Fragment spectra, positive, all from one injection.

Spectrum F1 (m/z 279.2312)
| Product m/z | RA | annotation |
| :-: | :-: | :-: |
| 81.070 | 100 | C6H9+ |
| 83.086 | 6 | C6H11+ |
| 95.086 | 84 | C7H11+ |
| 107.085 | 7 | C8H11+ |
| 109.101 | 31 | C8H13+ |
| 120.864 | 6 |  |
| 121.101 | 8 | C9H13+ |
| 123.117 | 25 | C9H15+ |
| 134.958 | 6 |  |
| 137.132 | 11 | C10H17+ |
| 149.023 | 72 |  |
| 149.133 | 7 | C11H17+ |
| 173.133 | 7 |  |
| 195.139 | 7 | C12H19O2+ (loss of C6H12) |
| 202.967 | 6 |  |
| 219.057 | 32 |  |
| 279.230 | 39 | C18H31O2+ (precursor) |
Annotation: The ion is C18H31O2+. Likely class: Fatty Acyls. RT = 413 s

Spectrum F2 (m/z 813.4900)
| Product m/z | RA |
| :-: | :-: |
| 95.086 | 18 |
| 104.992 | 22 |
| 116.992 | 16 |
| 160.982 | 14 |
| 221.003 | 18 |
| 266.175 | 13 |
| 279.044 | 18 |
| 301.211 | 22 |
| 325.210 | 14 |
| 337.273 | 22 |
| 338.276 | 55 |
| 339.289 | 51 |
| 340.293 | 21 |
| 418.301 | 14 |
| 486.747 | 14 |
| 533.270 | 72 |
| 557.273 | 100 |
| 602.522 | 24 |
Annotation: Not annotated. RT = 414 s

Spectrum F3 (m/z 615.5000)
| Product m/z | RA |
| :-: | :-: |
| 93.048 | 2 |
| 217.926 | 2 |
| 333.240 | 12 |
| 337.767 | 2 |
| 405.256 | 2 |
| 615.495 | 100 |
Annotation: Unknown. RT = 427 s

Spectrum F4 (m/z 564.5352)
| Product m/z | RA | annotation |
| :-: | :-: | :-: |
| 79.054 | 2 |  |
| 81.070 | 12 | C6H9+ |
| 83.086 | 7 | C6H11+ |
| 95.086 | 14 | C7H11+ |
| 97.101 | 6 | C7H13+ |
| 109.101 | 8 | C8H13+ |
| 121.101 | 2 |  |
| 123.117 | 3 |  |
| 254.283 | 4 | C17H36N+ |
| 266.284 | 33 | C18H36N+ |
| 284.294 | 48 | C18H38NO+ |
| 302.304 | 8 | C18H40NO2+ |
| 528.514 | 8 | C36H66NO+ (loss of 2 H2O) |
| 546.524 | 100 | C36H68NO2+ (loss of H2O) |
| 564.531 | 4 | C36H70NO3+ (precursor) |
Annotation: The ion is C36H70NO3+. Likely class: Sphingolipids. RT = 442 s

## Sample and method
Organism: Zea mays, Bacillus subtilis
Mass spectrometer: Q-Exactive
Preparation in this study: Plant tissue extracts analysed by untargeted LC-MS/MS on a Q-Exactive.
Run details: material: seed; time: time point T2
Title: Corn Time Laps II
Keywords: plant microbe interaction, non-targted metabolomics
